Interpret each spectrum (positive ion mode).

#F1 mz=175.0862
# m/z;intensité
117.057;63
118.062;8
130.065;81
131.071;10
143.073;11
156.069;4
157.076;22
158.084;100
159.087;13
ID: C10H11N2O+; most likely C10H10N2O as [M+H]+. No structure assigned. Estimated probability 0.94. It comes off at 19.8 min.
Fragment ions: 158.084 C10H10N2+• | 157.076 C10H9N2+ | 130.065 C9H8N+ | 117.057 C8H7N+•
Chance of each structure for C10H10N2O [M+H]+: (NE)-N-[2-(1H-indol-3-yl)ethylidene]hydroxylamine, ON=CCc1c[nH]c2ccccc12: 0.45 | other: 0.55

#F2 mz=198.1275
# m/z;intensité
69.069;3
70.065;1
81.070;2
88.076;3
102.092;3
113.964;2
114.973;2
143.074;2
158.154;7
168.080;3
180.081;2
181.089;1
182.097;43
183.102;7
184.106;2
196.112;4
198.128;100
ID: The ion is C14H16N+. May be an in-source fragment. Estimated probability 1.00. It comes off at 21.7 min.
Fragment ions: 198.128 C14H16N+ (precursor) | 182.097 C13H12N+ | 81.070 C6H9+ | 69.069 C5H9+

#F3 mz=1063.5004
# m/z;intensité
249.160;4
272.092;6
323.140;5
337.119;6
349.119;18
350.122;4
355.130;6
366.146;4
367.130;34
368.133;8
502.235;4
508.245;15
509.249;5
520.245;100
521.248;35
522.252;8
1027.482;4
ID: No confident match or formula. It comes off at 21.7 min.

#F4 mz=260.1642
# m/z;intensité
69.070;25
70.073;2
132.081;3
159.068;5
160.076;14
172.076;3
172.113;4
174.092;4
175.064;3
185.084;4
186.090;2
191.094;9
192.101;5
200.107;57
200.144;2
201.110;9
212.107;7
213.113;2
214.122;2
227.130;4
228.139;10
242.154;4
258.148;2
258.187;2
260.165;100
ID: The ion is C16H22NO2+. Estimated probability 1.00. It comes off at 21.1 min.
Fragment ions: 260.165 C16H22NO2+ (precursor) | 242.154 C16H20NO+ | 228.139 C15H18NO+ | 212.107 C14H14NO+ | 200.107 C13H14NO+ | 192.101 C11H14NO2+ | 191.094 C11H13NO2+• | 174.092 C11H12NO+ | 172.113 C12H14N+ | 172.076 C11H10NO+ | 160.076 C10H10NO+ | 132.081 C9H10N+ | 69.070 C5H9+

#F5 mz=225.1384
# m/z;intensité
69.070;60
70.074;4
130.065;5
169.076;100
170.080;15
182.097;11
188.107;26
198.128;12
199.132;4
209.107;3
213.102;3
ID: C15H17N2+; most likely C15H16N2 as [M+H]+. No structure assigned. Class: Indoles and derivatives. Estimated probability 0.99. It comes off at 21.8 min.
Fragment ions: 198.128 C14H16N+ | 182.097 C13H12N+ | 169.076 C11H9N2+ | 130.065 C9H8N+ | 69.070 C5H9+
Chance of each structure for C15H16N2 [M+H]+: 3-cyanomethyl-6-prenylindole, CC(C)=CCc1ccc2c(CC#N)c[nH]c2c1: 0.13 | 5-DMAIAN, CC(C)=CCc1ccc2[nH]cc(CC#N)c2c1: 0.07 | other: 0.80

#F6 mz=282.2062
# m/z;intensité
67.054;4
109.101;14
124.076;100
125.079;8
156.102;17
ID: C16H28NO3+; most likely C16H27NO3 as [M+H]+. No structure assigned. Estimated probability 0.87. It comes off at 20.8 min.
Fragment ions: 156.102 C8H14NO2+ | 124.076 C7H10NO+ | 109.101 C8H13+ | 67.054 C5H7+

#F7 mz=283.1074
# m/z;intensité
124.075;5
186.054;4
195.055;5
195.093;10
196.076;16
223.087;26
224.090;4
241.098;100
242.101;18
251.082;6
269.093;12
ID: C16H15N2O3+; most likely C16H14N2O3 as [M+H]+. No structure assigned. Estimated probability 0.99. It comes off at 21.4 min.
Fragment ions: 269.093 C15H13N2O3+ | 251.082 C15H11N2O2+ | 241.098 C14H13N2O2+ | 223.087 C14H11N2O+ | 196.076 C13H10NO+ | 195.093 C13H11N2+ | 195.055 C12H7N2O+ | 186.054 C11H8NO2+ | 124.075 C7H10NO+
Chance of each structure for C16H14N2O3 [M+H]+: COC(=O)c1nc(C(C)=O)c2[nH]c3ccccc3c2c1C: 0.17 | COC(=O)c1cc2c([nH]c3ccccc32)c(CCC=O)n1 (in silico): 0.07 | CCC(=O)c1nc(C(=O)OC)cc2c1[nH]c1ccccc12 (in silico): 0.03 | other: 0.73

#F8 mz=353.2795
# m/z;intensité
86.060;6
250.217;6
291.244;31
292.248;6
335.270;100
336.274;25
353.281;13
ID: C20H37N2O3+; most likely C20H36N2O3 as [M+H]+. No structure assigned. Estimated probability 0.74. It comes off at 21.0 min.
Fragment ions: 353.281 C20H37N2O3+ (precursor) | 335.270 C20H35N2O2+ | 291.244 C18H31N2O+ | 250.217 C16H28NO+ | 86.060 C4H8NO+

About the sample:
Species: Streptomyces
Mass spectrometer: maXis
Preparation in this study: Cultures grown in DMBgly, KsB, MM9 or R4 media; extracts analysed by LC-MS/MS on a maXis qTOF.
Sample metadata: strain: SW4; medium: R4
Study: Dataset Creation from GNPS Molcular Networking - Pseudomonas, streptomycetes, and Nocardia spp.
